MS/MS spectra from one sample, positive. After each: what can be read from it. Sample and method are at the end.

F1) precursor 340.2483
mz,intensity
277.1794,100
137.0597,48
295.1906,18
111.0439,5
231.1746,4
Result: Best ion formula, uncertain: C19H34NO4+. tR 4.1 min.
Assigned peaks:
- 111.0439 = C6H7O2+
- 137.0597 = C8H9O2+
- 231.1746 = C16H23O+
- 277.1794 = C17H25O3+ (loss of C2H9NO)
- 295.1906 = C17H27O4+ (loss of C2H7N)

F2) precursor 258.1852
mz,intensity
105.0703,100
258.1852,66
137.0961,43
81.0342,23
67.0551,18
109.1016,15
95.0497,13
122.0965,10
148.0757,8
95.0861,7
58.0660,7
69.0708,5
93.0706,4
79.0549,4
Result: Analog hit: N-(2-phenylethyl)deca-2,4-dienamide | CCCCCC=CC=CC(=O)NCCc1ccccc1 | [M+H]+ | delta -14.0157 | -CH2. So [M+H]+ of C17H23NO. Reads as one CH2 fewer (demethylated form or lower homolog). The formula is firmer than the structure. tR 4.1 min.
Assigned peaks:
- 67.0551 = C5H7+
- 69.0708 = C5H9+
- 79.0549 = C6H7+
- 81.0342 = C5H5O+
- 93.0706 = C7H9+
- 95.0497 = C6H7O+
- 95.0861 = C7H11+
- 105.0703 = C8H9+
- 109.1016 = C8H13+
- 122.0965 = C8H12N+
- 137.0961 = C9H13O+
- 148.0757 = C9H10NO+
- 258.1852 = C17H24NO+ precursor

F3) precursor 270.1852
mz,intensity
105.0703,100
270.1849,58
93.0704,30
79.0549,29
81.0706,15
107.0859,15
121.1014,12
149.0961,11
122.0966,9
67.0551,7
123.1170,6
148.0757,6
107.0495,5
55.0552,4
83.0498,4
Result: Ion formula C18H24NO+; adduct and structure open. Likely class: Fatty Acyls. tR 4.1 min.
Assigned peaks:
- 55.0552 = C4H7+
- 67.0551 = C5H7+
- 79.0549 = C6H7+
- 81.0706 = C6H9+
- 83.0498 = C5H7O+
- 93.0704 = C7H9+
- 105.0703 = C8H9+
- 107.0495 = C7H7O+
- 107.0859 = C8H11+
- 121.1014 = C9H13+
- 122.0966 = C8H12N+
- 123.1170 = C9H15+
- 148.0757 = C9H10NO+
- 149.0961 = C10H13O+
- 270.1849 = C18H24NO+ precursor

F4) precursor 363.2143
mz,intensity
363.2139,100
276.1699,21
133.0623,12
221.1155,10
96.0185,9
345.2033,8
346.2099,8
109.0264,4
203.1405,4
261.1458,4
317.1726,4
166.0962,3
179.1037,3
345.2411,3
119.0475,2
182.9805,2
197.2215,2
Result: Ion C19H32NaO5+, likely [M+Na]+ of C19H32O5; structure open. tR 4.1 min.
Assigned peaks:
- 109.0264 = C4H6NaO2+
- 119.0475 = C6H8NaO+
- 133.0623 = C7H10NaO+
- 179.1037 = C9H16NaO2+
- 203.1405 = C12H20NaO+
- 221.1155 = C11H18NaO3+
- 261.1458 = C14H22NaO3+
- 317.1726 = C17H26NaO4+ (loss of C2H6O)
- 345.2033 = C19H30NaO4+ (loss of H2O)
- 363.2139 = C19H32NaO5+ precursor

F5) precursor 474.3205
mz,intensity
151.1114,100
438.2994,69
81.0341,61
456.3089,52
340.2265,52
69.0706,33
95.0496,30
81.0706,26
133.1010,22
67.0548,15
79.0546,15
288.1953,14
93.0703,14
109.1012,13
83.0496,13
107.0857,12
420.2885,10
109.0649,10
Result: Best ion formula, uncertain: C28H44NO5+. tR 4.2 min.
Assigned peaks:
- 67.0548 = C5H7+
- 69.0706 = C5H9+
- 79.0546 = C6H7+
- 81.0341 = C5H5O+
- 81.0706 = C6H9+
- 83.0496 = C5H7O+
- 93.0703 = C7H9+
- 95.0496 = C6H7O+
- 107.0857 = C8H11+
- 109.0649 = C7H9O+
- 109.1012 = C8H13+
- 133.1010 = C10H13+
- 151.1114 = C10H15O+
- 288.1953 = C18H26NO2+
- 340.2265 = C22H30NO2+
- 438.2994 = C28H40NO3+ (loss of 2 H2O)

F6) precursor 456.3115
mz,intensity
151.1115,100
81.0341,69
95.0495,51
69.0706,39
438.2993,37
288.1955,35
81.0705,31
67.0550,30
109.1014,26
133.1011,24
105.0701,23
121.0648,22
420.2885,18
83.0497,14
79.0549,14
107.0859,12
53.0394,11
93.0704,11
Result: Ion formula C28H42NO4+; adduct and structure open. tR 4.3 min.
Assigned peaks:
- 53.0394 = C4H5+
- 67.0550 = C5H7+
- 69.0706 = C5H9+
- 79.0549 = C6H7+
- 81.0341 = C5H5O+
- 81.0705 = C6H9+
- 83.0497 = C5H7O+
- 93.0704 = C7H9+
- 95.0495 = C6H7O+
- 105.0701 = C8H9+
- 107.0859 = C8H11+
- 109.1014 = C8H13+
- 121.0648 = C8H9O+
- 133.1011 = C10H13+
- 151.1115 = C10H15O+
- 288.1955 = C18H26NO2+
- 420.2885 = C28H38NO2+ (loss of 2 H2O)
- 438.2993 = C28H40NO3+ (loss of H2O)

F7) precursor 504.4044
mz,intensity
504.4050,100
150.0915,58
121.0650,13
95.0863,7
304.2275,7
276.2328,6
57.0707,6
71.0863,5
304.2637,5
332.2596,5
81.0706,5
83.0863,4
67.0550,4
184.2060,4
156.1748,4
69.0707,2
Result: Best ion formula, uncertain: C31H54NO4+. tR 4.3 min.
Assigned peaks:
- 57.0707 = C4H9+
- 67.0550 = C5H7+
- 69.0707 = C5H9+
- 71.0863 = C5H11+
- 81.0706 = C6H9+
- 83.0863 = C6H11+
- 95.0863 = C7H11+
- 121.0650 = C8H9O+
- 150.0915 = C9H12NO+
- 156.1748 = C10H22N+
- 184.2060 = C12H26N+
- 276.2328 = C18H30NO+
- 304.2275 = C19H30NO2+
- 304.2637 = C20H34NO+
- 332.2596 = C21H34NO2+
- 504.4050 = C31H54NO4+ precursor

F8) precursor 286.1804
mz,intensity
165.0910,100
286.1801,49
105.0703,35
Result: Ion formula C18H24NO2+; adduct and structure open. tR 4.4 min.
Assigned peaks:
- 105.0703 = C8H9+
- 165.0910 = C10H13O2+
- 286.1801 = C18H24NO2+ precursor

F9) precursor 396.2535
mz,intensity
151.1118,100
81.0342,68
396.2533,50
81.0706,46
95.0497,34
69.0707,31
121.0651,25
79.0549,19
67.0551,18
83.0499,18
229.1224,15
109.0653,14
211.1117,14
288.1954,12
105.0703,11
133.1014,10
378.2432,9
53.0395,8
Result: Ion formula C25H34NO3+; adduct and structure open. tR 4.4 min.
Assigned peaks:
- 53.0395 = C4H5+
- 67.0551 = C5H7+
- 69.0707 = C5H9+
- 79.0549 = C6H7+
- 81.0342 = C5H5O+
- 81.0706 = C6H9+
- 83.0499 = C5H7O+
- 95.0497 = C6H7O+
- 105.0703 = C8H9+
- 109.0653 = C7H9O+
- 121.0651 = C8H9O+
- 133.1014 = C10H13+
- 151.1118 = C10H15O+
- 211.1117 = C15H15O+
- 229.1224 = C15H17O2+
- 288.1954 = C18H26NO2+
- 378.2432 = C25H32NO2+ (loss of H2O)
- 396.2533 = C25H34NO3+ precursor

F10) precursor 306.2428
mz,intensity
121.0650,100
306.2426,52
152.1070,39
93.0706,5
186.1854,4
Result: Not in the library, but it fragments like N-[2-(4-hydroxyphenyl)ethyl]decanamide (CCCCCCCCCC(=O)NCCc1ccc(O)cc1) offset by +14.0157 = +CH2. Likely C19H31NO2, observed as [M+H]+. Reads as one more CH2 (methylated form or homolog). tR 4.4 min.
Assigned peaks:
- 93.0706 = C7H9+
- 121.0650 = C8H9O+
- 152.1070 = C9H14NO+
- 186.1854 = C11H24NO+
- 306.2426 = C19H32NO2+ precursor

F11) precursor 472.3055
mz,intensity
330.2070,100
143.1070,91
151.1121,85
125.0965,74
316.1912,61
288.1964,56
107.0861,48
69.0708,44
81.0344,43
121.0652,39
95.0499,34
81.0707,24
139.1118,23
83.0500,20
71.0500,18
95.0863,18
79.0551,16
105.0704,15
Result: Ion formula C28H42NO5+; adduct and structure open. tR 4.6 min.
Assigned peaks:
- 69.0708 = C5H9+
- 71.0500 = C4H7O+
- 79.0551 = C6H7+
- 81.0344 = C5H5O+
- 81.0707 = C6H9+
- 83.0500 = C5H7O+
- 95.0499 = C6H7O+
- 95.0863 = C7H11+
- 105.0704 = C8H9+
- 107.0861 = C8H11+
- 121.0652 = C8H9O+
- 125.0965 = C8H13O+
- 139.1118 = C9H15O+
- 143.1070 = C8H15O2+
- 151.1121 = C10H15O+
- 288.1964 = C18H26NO2+
- 316.1912 = C19H26NO3+
- 330.2070 = C20H28NO3+

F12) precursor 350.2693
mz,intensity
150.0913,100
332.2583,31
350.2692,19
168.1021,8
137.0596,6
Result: Ion C21H36NO3+, likely [M+H]+ of C21H35NO3; structure open. tR 4.6 min.
Assigned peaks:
- 137.0596 = C8H9O2+
- 150.0913 = C9H12NO+
- 168.1021 = C9H14NO2+
- 332.2583 = C21H34NO2+ (loss of H2O)
- 350.2692 = C21H36NO3+ precursor
Candidates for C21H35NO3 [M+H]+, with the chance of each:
- 11% CCCCCCCCCCCC(=O)N(C)CC(O)c1cccc(O)c1 (in silico)
- 5% CCCCCCCCCCCC(=O)Oc1cccc(C(O)CNC)c1 (in silico)
- 3% CCCCCCCCCCCC(=O)N(C)CC(O)c1ccc(O)cc1 (in silico)
- 81% something else

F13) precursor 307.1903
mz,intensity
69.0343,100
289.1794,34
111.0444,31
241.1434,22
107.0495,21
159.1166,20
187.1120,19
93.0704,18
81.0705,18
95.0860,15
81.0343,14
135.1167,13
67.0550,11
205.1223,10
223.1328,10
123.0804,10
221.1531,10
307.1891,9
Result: Ion formula C18H27O4+; adduct and structure open. tR 4.6 min.
Assigned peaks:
- 67.0550 = C5H7+
- 69.0343 = C4H5O+
- 81.0343 = C5H5O+
- 81.0705 = C6H9+
- 93.0704 = C7H9+
- 95.0860 = C7H11+
- 107.0495 = C7H7O+
- 111.0444 = C6H7O2+
- 123.0804 = C8H11O+
- 135.1167 = C10H15+
- 159.1166 = C12H15+
- 187.1120 = C13H15O+
- 205.1223 = C13H17O2+
- 221.1531 = C14H21O2+ (loss of C4H6O2)
- 223.1328 = C13H19O3+ (loss of C5H8O)
- 241.1434 = C13H21O4+ (loss of C5H6)
- 289.1794 = C18H25O3+ (loss of H2O)
- 307.1891 = C18H27O4+ precursor

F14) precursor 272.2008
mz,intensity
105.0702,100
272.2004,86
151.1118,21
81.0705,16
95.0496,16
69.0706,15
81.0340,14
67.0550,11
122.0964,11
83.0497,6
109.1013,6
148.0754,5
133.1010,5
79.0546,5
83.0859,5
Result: C18H25NO, seen as [M+H]+. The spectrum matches N-(2-phenylethyl)deca-2,4-dienamide, C(=CC=CCCCCC)C(=O)NCCc1ccccc1 (MSI level 2). Class: Fatty Acyls. tR 4.6 min.
Assigned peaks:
- 67.0550 = C5H7+
- 69.0706 = C5H9+
- 79.0546 = C6H7+ (piece *c1ccccc1)
- 81.0340 = C5H5O+
- 81.0705 = C6H9+
- 83.0497 = C5H7O+
- 83.0859 = C6H11+
- 95.0496 = C6H7O+
- 105.0702 = C8H9+ (piece *CCc1ccccc1)
- 109.1013 = C8H13+
- 122.0964 = C8H12N+ (piece *NCCc1ccccc1)
- 133.1010 = C10H13+
- 148.0754 = C9H10NO+ (piece *C(=O)NCCc1ccccc1)
- 151.1118 = C10H15O+ (piece *C(=O)C=CC=CCCCCC)
- 272.2004 = C18H26NO+ precursor

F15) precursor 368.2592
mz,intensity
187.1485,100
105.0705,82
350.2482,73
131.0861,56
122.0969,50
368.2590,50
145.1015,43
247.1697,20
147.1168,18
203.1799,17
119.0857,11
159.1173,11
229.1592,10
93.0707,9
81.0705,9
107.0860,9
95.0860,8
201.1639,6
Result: Formula only (level 4): ion C24H34NO2+; adduct uncertain. tR 4.7 min.
Assigned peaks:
- 81.0705 = C6H9+
- 93.0707 = C7H9+
- 95.0860 = C7H11+
- 105.0705 = C8H9+
- 107.0860 = C8H11+
- 119.0857 = C9H11+
- 122.0969 = C8H12N+
- 131.0861 = C10H11+
- 145.1015 = C11H13+
- 147.1168 = C11H15+
- 159.1173 = C12H15+
- 187.1485 = C14H19+
- 201.1639 = C15H21+
- 203.1799 = C15H23+
- 229.1592 = C16H21O+
- 247.1697 = C16H23O2+
- 350.2482 = C24H32NO+ (loss of H2O)
- 368.2590 = C24H34NO2+ precursor

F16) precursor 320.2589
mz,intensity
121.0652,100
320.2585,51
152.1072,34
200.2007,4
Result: Ion C20H34NO2+, likely [M+H]+ of C20H33NO2; structure open. Likely class: Phenols. tR 4.7 min.
Assigned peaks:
- 121.0652 = C8H9O+
- 152.1072 = C9H14NO+
- 200.2007 = C12H26NO+
- 320.2585 = C20H34NO2+ precursor

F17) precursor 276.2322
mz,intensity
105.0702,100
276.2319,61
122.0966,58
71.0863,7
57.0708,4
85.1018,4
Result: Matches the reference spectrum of phenylethylamide 275. Formula C18H29NO, ion [M+H]+, structure CCCCCCCCCC(=O)NCCc1ccccc1. (Fatty Acyls). tR 4.8 min.
Assigned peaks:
- 57.0708 = C4H9+ (piece *CCCC)
- 71.0863 = C5H11+ (piece *CCCCC)
- 85.1018 = C6H13+
- 105.0702 = C8H9+
- 122.0966 = C8H12N+ (piece *NCCc1ccccc1)
- 276.2319 = C18H30NO+ precursor

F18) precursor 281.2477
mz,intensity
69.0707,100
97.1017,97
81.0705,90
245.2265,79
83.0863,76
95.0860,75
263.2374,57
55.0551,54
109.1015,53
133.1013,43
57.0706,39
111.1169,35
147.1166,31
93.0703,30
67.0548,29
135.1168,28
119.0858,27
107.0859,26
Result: Ion formula C18H33O2+; adduct and structure open. Likely class: Fatty Acyls. tR 4.9 min.
Assigned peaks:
- 55.0551 = C4H7+
- 57.0706 = C4H9+
- 67.0548 = C5H7+
- 69.0707 = C5H9+
- 81.0705 = C6H9+
- 83.0863 = C6H11+
- 93.0703 = C7H9+
- 95.0860 = C7H11+
- 97.1017 = C7H13+
- 107.0859 = C8H11+
- 109.1015 = C8H13+
- 111.1169 = C8H15+
- 119.0858 = C9H11+
- 133.1013 = C10H13+
- 135.1168 = C10H15+
- 147.1166 = C11H15+
- 245.2265 = C18H29+ (loss of 2 H2O)
- 263.2374 = C18H31O+ (loss of H2O)

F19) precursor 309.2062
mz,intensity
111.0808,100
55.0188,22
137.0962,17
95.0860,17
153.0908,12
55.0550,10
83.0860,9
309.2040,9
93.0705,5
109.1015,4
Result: Ion formula C18H29O4+; adduct and structure open. tR 4.9 min.
Assigned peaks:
- 55.0188 = C3H3O+
- 55.0550 = C4H7+
- 83.0860 = C6H11+
- 93.0705 = C7H9+
- 95.0860 = C7H11+
- 109.1015 = C8H13+
- 111.0808 = C7H11O+
- 137.0962 = C9H13O+
- 153.0908 = C9H13O2+
- 309.2040 = C18H29O4+ precursor

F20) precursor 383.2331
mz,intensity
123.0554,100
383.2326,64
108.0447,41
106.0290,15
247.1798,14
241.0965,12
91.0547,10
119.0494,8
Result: Ion formula C23H31N2O3+; adduct and structure open. tR 5.0 min.
Assigned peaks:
- 91.0547 = C7H7+
- 106.0290 = C6H4NO+
- 108.0447 = C6H6NO+
- 119.0494 = C8H7O+
- 123.0554 = C6H7N2O+
- 241.0965 = C14H13N2O2+
- 247.1798 = C15H23N2O+
- 383.2326 = C23H31N2O3+ precursor

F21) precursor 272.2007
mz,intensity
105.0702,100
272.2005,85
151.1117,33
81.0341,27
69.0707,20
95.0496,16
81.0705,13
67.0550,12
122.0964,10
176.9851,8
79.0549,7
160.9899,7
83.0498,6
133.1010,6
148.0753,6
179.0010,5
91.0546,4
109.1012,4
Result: Putatively N-(2-phenylethyl)deca-2,4-dienamide (C18H25NO, [M+H]+): CCCCCC=CC=CC(=O)NCCc1ccccc1. (Lipids and lipid-like molecules / Fatty Acyls). tR 5.0 min.
Assigned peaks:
- 67.0550 = C5H7+
- 69.0707 = C5H9+
- 79.0549 = C6H7+ (piece *c1ccccc1)
- 81.0341 = C5H5O+
- 81.0705 = C6H9+
- 83.0498 = C5H7O+
- 91.0546 = C7H7+ benzyl/tropylium
- 95.0496 = C6H7O+
- 105.0702 = C8H9+ (piece *CCc1ccccc1)
- 109.1012 = C8H13+
- 122.0964 = C8H12N+ (piece *NCCc1ccccc1)
- 133.1010 = C10H13+
- 148.0753 = C9H10NO+ (piece *C(=O)NCCc1ccccc1)
- 151.1117 = C10H15O+ (piece *C(=O)C=CC=CCCCCC)
- 272.2005 = C18H26NO+ precursor

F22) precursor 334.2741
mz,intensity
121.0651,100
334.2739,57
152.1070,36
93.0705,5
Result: Ion C21H36NO2+, likely [M+H]+ of C21H35NO2; structure open. Likely class: Phenols. tR 5.1 min.
Assigned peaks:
- 93.0705 = C7H9+
- 121.0651 = C8H9O+
- 152.1070 = C9H14NO+
- 334.2739 = C21H36NO2+ precursor
Candidates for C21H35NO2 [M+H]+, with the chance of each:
- 17% CCCCCCCCCCCC(=O)N(C)CCc1ccc(O)cc1 (in silico)
- 83% something else

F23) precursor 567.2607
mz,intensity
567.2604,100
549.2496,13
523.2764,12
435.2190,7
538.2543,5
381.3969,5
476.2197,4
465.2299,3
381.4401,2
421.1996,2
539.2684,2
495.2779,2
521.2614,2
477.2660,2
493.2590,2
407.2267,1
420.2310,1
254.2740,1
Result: Ion C33H35N4O5+, likely [M+H]+ of C33H34N4O5; structure open. Likely class: Tetrapyrroles and derivatives. tR 5.7 min.
Assigned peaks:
- 407.2267 = C29H29NO+•
- 435.2190 = C28H27N4O+
- 465.2299 = C29H29N4O2+
- 476.2197 = C27H30N3O5+ (loss of C6H5N)
- 477.2660 = C31H33N4O+ (loss of C2H2O4)
- 493.2590 = C31H33N4O2+ (loss of C2H2O3)
- 495.2779 = C31H35N4O2+ (loss of C2O3)
- 539.2684 = C32H35N4O4+ (loss of CO)
- 549.2496 = C33H33N4O4+ (loss of H2O)
- 567.2604 = C33H35N4O5+ precursor
Candidates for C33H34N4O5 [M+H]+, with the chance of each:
- 8% C=Cc1c2[nH]c(c1C)C=C1NC(=C3c4[nH]c(c(C)c4C(=O)C3C(=O)O)C=c3[nH]c(c(C)c3C)=C2)C(CCC(=O)O)C1C
- 4% C=CC1=c2cc(C)c([nH]2)=Cc2[nH]c(c(CCC(=O)O)c2C)C=c2[nH]c(c(C)c2CCC(=O)O)=C(C=O)c2cc(C)c1[nH]2
- 88% something else

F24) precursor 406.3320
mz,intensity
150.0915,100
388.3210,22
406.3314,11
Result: Ion C25H44NO3+, likely [M+H]+ of C25H43NO3; structure open. tR 5.9 min.
Assigned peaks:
- 150.0915 = C9H12NO+
- 388.3210 = C25H42NO2+ (loss of H2O)
- 406.3314 = C25H44NO3+ precursor
Candidates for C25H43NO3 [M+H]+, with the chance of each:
- 21% 2-(benzylideneamino)octadecane-1,3,4-triol, CCCCCCCCCCCCCCC(O)C(O)C(CO)N=Cc1ccccc1
- 5% N-[(1S,2S)-1,3-dihydroxy-1-phenylpropan-2-yl]hexadecanamide, CCCCCCCCCCCCCCCC(=O)NC(CO)C(O)c1ccccc1
- 4% 4-(hydroxymethyl)-2-phenyl-6-tetradecyl-1,3-oxazinan-5-ol, CCCCCCCCCCCCCCC1OC(c2ccccc2)NC(CO)C1O
- 70% something else

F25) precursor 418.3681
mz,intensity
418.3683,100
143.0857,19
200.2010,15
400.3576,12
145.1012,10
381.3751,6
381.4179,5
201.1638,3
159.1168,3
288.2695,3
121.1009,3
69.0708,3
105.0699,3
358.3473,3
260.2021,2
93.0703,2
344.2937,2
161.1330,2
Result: Ion formula C27H48NO2+; adduct and structure open. tR 6.3 min.
Assigned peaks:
- 69.0708 = C5H9+
- 93.0703 = C7H9+
- 105.0699 = C8H9+
- 121.1009 = C9H13+
- 143.0857 = C11H11+
- 145.1012 = C11H13+
- 159.1168 = C12H15+
- 161.1330 = C12H17+
- 200.2010 = C12H26NO+
- 201.1638 = C15H21+
- 260.2021 = C17H26NO+
- 288.2695 = C20H34N+
- 344.2937 = C23H38NO+ (loss of C4H10O)
- 358.3473 = C25H44N+ (loss of C2H4O2)
- 400.3576 = C27H46NO+ (loss of H2O)
- 418.3683 = C27H48NO2+ precursor

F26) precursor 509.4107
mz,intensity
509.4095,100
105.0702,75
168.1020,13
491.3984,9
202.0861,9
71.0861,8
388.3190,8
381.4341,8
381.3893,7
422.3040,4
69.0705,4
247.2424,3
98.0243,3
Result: Formula C33H52N2O2 ([M+H]+), rings plus double bonds: 9. No structure assigned. tR 6.4 min.
Assigned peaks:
- 69.0705 = C5H9+
- 71.0861 = C5H11+
- 98.0243 = C4H4NO2+
- 105.0702 = C8H9+
- 168.1020 = C9H14NO2+
- 202.0861 = C12H12NO2+
- 247.2424 = C18H31+
- 422.3040 = C28H40NO2+ (loss of C5H13N)
- 491.3984 = C33H51N2O+ (loss of H2O)
- 509.4095 = C33H53N2O2+ precursor

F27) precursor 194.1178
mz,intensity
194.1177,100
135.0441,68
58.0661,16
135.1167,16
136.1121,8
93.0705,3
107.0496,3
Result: Ion formula C11H16NO2+; adduct and structure open. tR 6.9 min.
Assigned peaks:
- 58.0661 = C3H8N+
- 93.0705 = C7H9+
- 107.0496 = C7H7O+ (loss of C4H9NO)
- 135.0441 = C8H7O2+ (loss of C3H9N)
- 135.1167 = C10H15+ (loss of CHNO2)
- 136.1121 = C9H14N+ (loss of C2H2O2)
- 194.1177 = C11H16NO2+ precursor
Candidates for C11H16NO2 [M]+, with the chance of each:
- 30% (4-carboxyphenyl)methyl-trimethylazanium, C[N+](C)(C)Cc1ccc(C(=O)O)cc1
- 70% something else

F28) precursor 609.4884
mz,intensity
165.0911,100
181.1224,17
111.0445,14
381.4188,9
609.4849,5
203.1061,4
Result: Ion formula C40H65O4+; adduct and structure open. tR 7.7 min.
Assigned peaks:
- 111.0445 = C6H7O2+
- 165.0911 = C10H13O2+
- 181.1224 = C11H17O2+
- 203.1061 = C13H15O2+
- 609.4849 = C40H65O4+ precursor

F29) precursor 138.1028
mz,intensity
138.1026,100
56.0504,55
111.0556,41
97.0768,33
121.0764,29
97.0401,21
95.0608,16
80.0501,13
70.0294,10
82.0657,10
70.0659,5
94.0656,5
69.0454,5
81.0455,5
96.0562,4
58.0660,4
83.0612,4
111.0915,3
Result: Ion formula C7H12N3+; adduct and structure open. tR 8.3 min.
Assigned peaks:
- 56.0504 = C3H6N+ (loss of C4H6N2)
- 58.0660 = C3H8N+ (loss of C4H4N2)
- 69.0454 = C3H5N2+ (loss of C4H7N)
- 70.0659 = C4H8N+ (loss of C3H4N2)
- 80.0501 = C5H6N+ (loss of C2H6N2)
- 81.0455 = C4H5N2+ (loss of C3H7N)
- 82.0657 = C5H8N+ (loss of C2H4N2)
- 83.0612 = C4H7N2+ (loss of C3H5N)
- 94.0656 = C6H8N+ (loss of CH4N2)
- 95.0608 = C5H7N2+ (loss of C2H5N)
- 96.0562 = C4H6N3+ (loss of C3H6)
- 97.0768 = C5H9N2+ (loss of C2H3N)
- 111.0915 = C6H11N2+ (loss of HCN)
- 121.0764 = C7H9N2+ (loss of NH3)
- 138.1026 = C7H12N3+ precursor

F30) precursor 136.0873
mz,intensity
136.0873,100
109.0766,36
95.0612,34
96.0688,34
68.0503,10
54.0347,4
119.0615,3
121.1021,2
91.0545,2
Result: Ion formula C7H10N3+; adduct and structure open. tR 8.3 min.
Assigned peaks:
- 54.0347 = C3H4N+ (loss of C4H6N2)
- 68.0503 = C4H6N+ (loss of C3H4N2)
- 95.0612 = C5H7N2+ (loss of C2H3N)
- 109.0766 = C6H9N2+ (loss of HCN)
- 119.0615 = C7H7N2+ (loss of NH3)
- 136.0873 = C7H10N3+ precursor

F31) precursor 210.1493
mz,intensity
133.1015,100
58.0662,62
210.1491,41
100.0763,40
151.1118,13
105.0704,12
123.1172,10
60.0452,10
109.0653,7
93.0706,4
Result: Ion formula C12H20NO2+; adduct and structure open. tR 8.4 min.
Assigned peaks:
- 58.0662 = C3H8N+
- 60.0452 = C2H6NO+
- 93.0706 = C7H9+
- 100.0763 = C5H10NO+
- 105.0704 = C8H9+
- 109.0653 = C7H9O+
- 123.1172 = C9H15+ (loss of C3H5NO2)
- 133.1015 = C10H13+ (loss of C2H7NO2)
- 151.1118 = C10H15O+ (loss of C2H5NO)
- 210.1491 = C12H20NO2+ precursor

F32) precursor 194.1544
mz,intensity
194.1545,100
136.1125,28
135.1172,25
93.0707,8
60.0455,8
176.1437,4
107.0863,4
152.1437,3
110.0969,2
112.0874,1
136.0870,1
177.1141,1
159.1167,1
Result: Ion C12H20NO+, likely [M+H]+ of C12H19NO; structure open. tR 8.4 min.
Assigned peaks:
- 60.0455 = C2H6NO+
- 93.0707 = C7H9+
- 107.0863 = C8H11+ (loss of C4H9NO)
- 110.0969 = C7H12N+ (loss of C5H8O)
- 135.1172 = C10H15+ (loss of C2H5NO)
- 136.1125 = C9H14N+ (loss of C3H6O)
- 152.1437 = C10H18N+ (loss of C2H2O)
- 159.1167 = C12H15+ (loss of H2O + NH3)
- 176.1437 = C12H18N+ (loss of H2O)
- 194.1545 = C12H20NO+ precursor
Candidates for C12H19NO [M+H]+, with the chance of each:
- 6% N-(1-adamantyl)acetamide, CC(=O)NC12CC3CC(CC(C3)C1)C2
- 4% N-(4,7,7-trimethyl-3-bicyclo[4.1.0]hept-4-enyl)acetamide, CC(=O)NC1CC2C(C=C1C)C2(C)C
- 90% something else

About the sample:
Source: Limonia acidissima
Mass spectrometer: Q Exactive
Preparation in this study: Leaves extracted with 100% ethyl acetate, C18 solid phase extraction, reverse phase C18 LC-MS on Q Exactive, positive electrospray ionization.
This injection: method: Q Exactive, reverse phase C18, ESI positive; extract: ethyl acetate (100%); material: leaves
Dataset: sdiv ecometabolomics toydataset
